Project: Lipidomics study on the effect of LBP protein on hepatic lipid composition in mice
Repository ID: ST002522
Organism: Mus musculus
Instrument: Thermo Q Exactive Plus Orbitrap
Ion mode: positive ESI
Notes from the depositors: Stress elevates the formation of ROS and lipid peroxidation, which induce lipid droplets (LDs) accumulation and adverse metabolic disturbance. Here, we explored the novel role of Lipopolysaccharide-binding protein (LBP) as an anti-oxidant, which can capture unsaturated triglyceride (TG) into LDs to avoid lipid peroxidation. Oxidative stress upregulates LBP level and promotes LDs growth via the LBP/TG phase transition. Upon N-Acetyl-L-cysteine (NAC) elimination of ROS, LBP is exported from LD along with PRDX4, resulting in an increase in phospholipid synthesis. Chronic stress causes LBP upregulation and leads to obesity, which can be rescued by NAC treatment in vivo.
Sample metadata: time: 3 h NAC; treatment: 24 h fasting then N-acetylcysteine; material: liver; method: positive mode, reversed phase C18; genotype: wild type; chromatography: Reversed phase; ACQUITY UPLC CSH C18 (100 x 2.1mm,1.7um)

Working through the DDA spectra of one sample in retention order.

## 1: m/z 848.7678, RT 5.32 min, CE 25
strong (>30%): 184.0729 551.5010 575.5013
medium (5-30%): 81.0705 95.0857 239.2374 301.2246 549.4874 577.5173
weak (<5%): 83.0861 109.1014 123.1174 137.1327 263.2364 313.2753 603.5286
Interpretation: [M+NH4]+ of TG 50:2, C53H98O6 (rule-based lipid annotation).
Peak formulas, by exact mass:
81.0705 = C6H9+
83.0861 = C6H11+
95.0857 = C7H11+
109.1014 = C8H13+
123.1174 = C9H15+
239.2374 = C16H31O+
263.2364 = C18H31O+
549.4874 = C35H65O4+

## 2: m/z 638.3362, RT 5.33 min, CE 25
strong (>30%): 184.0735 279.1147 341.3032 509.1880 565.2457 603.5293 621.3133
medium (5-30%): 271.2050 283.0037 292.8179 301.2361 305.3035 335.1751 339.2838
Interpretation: Composition C33H54NO7P2+; not identified further. Another ion of the same compound would help confirm this. Confidence 0.94.
Peak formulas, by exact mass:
184.0735 = C5H15NO4P+
271.2050 = C19H27O+
279.1147 = C15H20O3P+
335.1751 = C12H33O6P2+
509.1880 = C25H35O7P2+
621.3133 = C33H51O7P2+ (NH3 lost)

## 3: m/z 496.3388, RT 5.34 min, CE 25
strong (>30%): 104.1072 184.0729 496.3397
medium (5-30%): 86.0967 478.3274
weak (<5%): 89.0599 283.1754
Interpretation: Level 3: LPC 16:0 | C24H50NO7P | [M+H]+.
Peak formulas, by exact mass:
86.0967 = C5H12N+
104.1072 = C5H14NO+
184.0729 = C5H15NO4P+
496.3397 = C24H51NO7P+ (precursor)

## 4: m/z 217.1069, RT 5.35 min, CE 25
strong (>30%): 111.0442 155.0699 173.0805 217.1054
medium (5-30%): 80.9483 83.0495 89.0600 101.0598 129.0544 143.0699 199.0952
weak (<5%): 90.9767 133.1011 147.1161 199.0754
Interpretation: Unassigned.

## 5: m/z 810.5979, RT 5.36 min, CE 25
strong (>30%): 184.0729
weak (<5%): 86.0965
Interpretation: [M+H]+ of PC 38:4, C46H84NO8P (rule-based lipid annotation).
Peak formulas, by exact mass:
184.0729 = C5H15NO4P+

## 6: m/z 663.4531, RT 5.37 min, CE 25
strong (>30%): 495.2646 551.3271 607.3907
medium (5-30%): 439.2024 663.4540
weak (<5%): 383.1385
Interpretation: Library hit: Tris(2,4-di-tert-butylphenyl)phosphate; C42H63O4P; [M+H]+; CC(C)(C)c1ccc(OP(=O)(Oc2ccc(C(C)(C)C)cc2C(C)(C)C)Oc2ccc(C(C)(C)C)cc2C(C)(C)C)c(C(C)(C)C)c1.
Peak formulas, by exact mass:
439.2024 = C26H32O4P+
495.2646 = C30H40O4P+
551.3271 = C34H48O4P+
607.3907 = C38H56O4P+ (C4H8 lost)
663.4540 = C42H64O4P+ (precursor)

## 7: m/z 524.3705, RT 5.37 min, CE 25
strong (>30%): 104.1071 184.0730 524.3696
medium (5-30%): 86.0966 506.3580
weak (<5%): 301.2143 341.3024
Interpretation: LPC 18:0, C26H54NO7P, [M+H]+; lysophosphatidylcholine by its class-specific fragments.
Peak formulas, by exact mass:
86.0966 = C5H12N+
104.1071 = C5H14NO+
184.0730 = C5H15NO4P+
524.3696 = C26H55NO7P+ (precursor)

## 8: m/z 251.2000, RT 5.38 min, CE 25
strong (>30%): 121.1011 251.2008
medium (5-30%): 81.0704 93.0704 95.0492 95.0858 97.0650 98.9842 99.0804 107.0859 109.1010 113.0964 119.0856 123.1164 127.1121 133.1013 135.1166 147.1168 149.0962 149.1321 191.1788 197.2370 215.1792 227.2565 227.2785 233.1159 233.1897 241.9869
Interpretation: Composition C16H27O2+; not identified further. Confidence 1.00.
Peak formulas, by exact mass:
81.0704 = C6H9+
93.0704 = C7H9+
95.0492 = C6H7O+
95.0858 = C7H11+
97.0650 = C6H9O+
99.0804 = C6H11O+
107.0859 = C8H11+
109.1010 = C8H13+
113.0964 = C7H13O+
119.0856 = C9H11+
121.1011 = C9H13+
123.1164 = C9H15+
127.1121 = C8H15O+
133.1013 = C10H13+
135.1166 = C10H15+
147.1168 = C11H15+
149.0962 = C10H13O+
149.1321 = C11H17+
215.1792 = C16H23+ (2 H2O lost)
233.1897 = C16H25O+ (H2O lost)
251.2008 = C16H27O2+ (precursor)

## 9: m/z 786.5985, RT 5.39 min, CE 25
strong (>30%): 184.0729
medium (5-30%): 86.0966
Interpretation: Fragments are those of a phosphatidylcholine. Mass fits PC 36:2, C44H84NO8P, as [M+H]+.
Peak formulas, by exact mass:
86.0966 = C5H12N+
184.0729 = C5H15NO4P+

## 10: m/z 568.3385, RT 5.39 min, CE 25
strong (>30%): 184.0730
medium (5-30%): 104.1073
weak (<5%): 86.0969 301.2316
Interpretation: LPC 22:6, C30H50NO7P, [M+H]+; lysophosphatidylcholine by its class-specific fragments.
Peak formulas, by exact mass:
104.1073 = C5H14NO+
184.0730 = C5H15NO4P+

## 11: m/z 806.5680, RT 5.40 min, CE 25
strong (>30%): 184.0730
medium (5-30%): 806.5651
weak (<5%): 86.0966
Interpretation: Level 3: PC 38:6 | C46H80NO8P | [M+H]+.
Peak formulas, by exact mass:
86.0966 = C5H12N+
184.0730 = C5H15NO4P+
806.5651 = C46H81NO8P+ (precursor)

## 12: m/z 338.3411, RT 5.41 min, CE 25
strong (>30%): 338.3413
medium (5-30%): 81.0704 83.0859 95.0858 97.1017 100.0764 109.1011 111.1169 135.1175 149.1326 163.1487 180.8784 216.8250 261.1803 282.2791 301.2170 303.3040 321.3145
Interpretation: [M+H]+ of FA 22:1 amide, C22H43NO. Confidence 0.93.
Peak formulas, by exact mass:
81.0704 = C6H9+
83.0859 = C6H11+
95.0858 = C7H11+
97.1017 = C7H13+
100.0764 = C5H10NO+
109.1011 = C8H13+
111.1169 = C8H15+
135.1175 = C10H15+
149.1326 = C11H17+
163.1487 = C12H19+
282.2791 = C18H36NO+ (C4H8 lost)
303.3040 = C22H39+ (H2O + NH3 lost)
321.3145 = C22H41O+ (NH3 lost)
338.3413 = C22H44NO+ (precursor)

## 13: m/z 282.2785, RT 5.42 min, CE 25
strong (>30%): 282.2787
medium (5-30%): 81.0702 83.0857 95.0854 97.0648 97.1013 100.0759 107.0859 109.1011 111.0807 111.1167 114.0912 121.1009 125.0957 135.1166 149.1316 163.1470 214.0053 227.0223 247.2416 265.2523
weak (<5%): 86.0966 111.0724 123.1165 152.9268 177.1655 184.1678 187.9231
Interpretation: Tentative: FA 18:1 amide (C18H35NO, [M+H]+). The chain is known only by its carbons and double bonds.
Peak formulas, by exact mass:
81.0702 = C6H9+
83.0857 = C6H11+
95.0854 = C7H11+
97.0648 = C6H9O+
97.1013 = C7H13+
100.0759 = C5H10NO+
107.0859 = C8H11+
109.1011 = C8H13+
111.0807 = C7H11O+
111.1167 = C8H15+
114.0912 = C6H12NO+
121.1009 = C9H13+
123.1165 = C9H15+
125.0957 = C8H13O+
135.1166 = C10H15+
247.2416 = C18H31+ (H2O + NH3 lost)
265.2523 = C18H33O+ (NH3 lost)
282.2787 = C18H36NO+ (precursor)

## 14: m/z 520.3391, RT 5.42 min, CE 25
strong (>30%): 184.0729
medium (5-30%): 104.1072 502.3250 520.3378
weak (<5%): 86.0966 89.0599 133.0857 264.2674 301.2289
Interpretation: LPC 18:2, C26H50NO7P, [M+H]+; lysophosphatidylcholine by its class-specific fragments.
Peak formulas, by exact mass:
86.0966 = C5H12N+
104.1072 = C5H14NO+
184.0729 = C5H15NO4P+
520.3378 = C26H51NO7P+ (precursor)

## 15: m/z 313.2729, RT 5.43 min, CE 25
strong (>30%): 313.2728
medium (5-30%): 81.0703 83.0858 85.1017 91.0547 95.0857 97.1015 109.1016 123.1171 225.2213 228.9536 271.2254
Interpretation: Composition C19H37O3+; not identified further. Possibly formed in the source. Confidence 1.00.
Peak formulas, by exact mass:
81.0703 = C6H9+
83.0858 = C6H11+
85.1017 = C6H13+
91.0547 = C7H7+
95.0857 = C7H11+
97.1015 = C7H13+
109.1016 = C8H13+
123.1171 = C9H15+
225.2213 = C15H29O+ (C4H8O2 lost)
313.2728 = C19H37O3+ (precursor)

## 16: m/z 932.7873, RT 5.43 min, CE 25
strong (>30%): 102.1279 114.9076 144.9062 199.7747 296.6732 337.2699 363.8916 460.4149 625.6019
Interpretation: Not annotated.

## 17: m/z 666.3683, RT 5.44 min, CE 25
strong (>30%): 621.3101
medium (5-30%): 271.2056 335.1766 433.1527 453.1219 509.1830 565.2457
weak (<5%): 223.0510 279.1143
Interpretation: Formula only (level 4): C37H44FN9O2, [M+H]+.
Peak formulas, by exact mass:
335.1766 = C21H23N2O2+
453.1219 = C23H14FN8O2+
509.1830 = C27H22FN8O2+
565.2457 = C31H30FN8O2+
621.3101 = C35H38FN8O2+ (C2H7N lost)

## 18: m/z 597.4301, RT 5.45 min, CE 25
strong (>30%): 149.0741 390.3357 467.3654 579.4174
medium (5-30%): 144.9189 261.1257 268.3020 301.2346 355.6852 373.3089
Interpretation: Not annotated.

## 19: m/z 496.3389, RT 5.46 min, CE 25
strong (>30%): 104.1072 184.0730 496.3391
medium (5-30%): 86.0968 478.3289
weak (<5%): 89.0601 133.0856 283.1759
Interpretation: Lipid: LPC 16:0 (C24H50NO7P, [M+H]+).
Peak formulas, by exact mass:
86.0968 = C5H12N+
104.1072 = C5H14NO+
184.0730 = C5H15NO4P+
478.3289 = C24H49NO6P+ (H2O lost)
496.3391 = C24H51NO7P+ (precursor)

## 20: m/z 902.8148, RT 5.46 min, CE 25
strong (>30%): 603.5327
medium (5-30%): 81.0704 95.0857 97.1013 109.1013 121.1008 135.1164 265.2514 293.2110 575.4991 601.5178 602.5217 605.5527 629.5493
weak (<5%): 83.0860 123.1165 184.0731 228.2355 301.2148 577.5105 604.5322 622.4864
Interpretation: [M+NH4]+ of TG 54:3, C57H104O6 (rule-based lipid annotation).
Peak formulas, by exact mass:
81.0704 = C6H9+
95.0857 = C7H11+
97.1013 = C7H13+
109.1013 = C8H13+
121.1008 = C9H13+
135.1164 = C10H15+
293.2110 = C18H29O3+
601.5178 = C39H69O4+
604.5322 = C38H70NO4+
605.5527 = C39H73O4+
629.5493 = C41H73O4+

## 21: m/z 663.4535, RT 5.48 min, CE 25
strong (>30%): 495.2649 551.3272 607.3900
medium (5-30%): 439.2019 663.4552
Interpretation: Level 2: Tris(2,4-di-tert-butylphenyl)phosphate | C42H63O4P | [M+H]+ | CC(C)(C)c1ccc(OP(=O)(Oc2ccc(C(C)(C)C)cc2C(C)(C)C)Oc2ccc(C(C)(C)C)cc2C(C)(C)C)c(C(C)(C)C)c1.
Peak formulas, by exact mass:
495.2649 = C30H40O4P+
551.3272 = C34H48O4P+
607.3900 = C38H56O4P+ (C4H8 lost)
663.4552 = C42H64O4P+ (precursor)

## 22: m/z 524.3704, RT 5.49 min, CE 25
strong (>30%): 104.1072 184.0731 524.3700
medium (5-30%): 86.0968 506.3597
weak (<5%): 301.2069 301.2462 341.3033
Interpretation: [M+H]+ of LPC 18:0, C26H54NO7P (rule-based lipid annotation).
Peak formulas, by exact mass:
86.0968 = C5H12N+
104.1072 = C5H14NO+
184.0731 = C5H15NO4P+
506.3597 = C26H53NO6P+ (H2O lost)
524.3700 = C26H55NO7P+ (precursor)
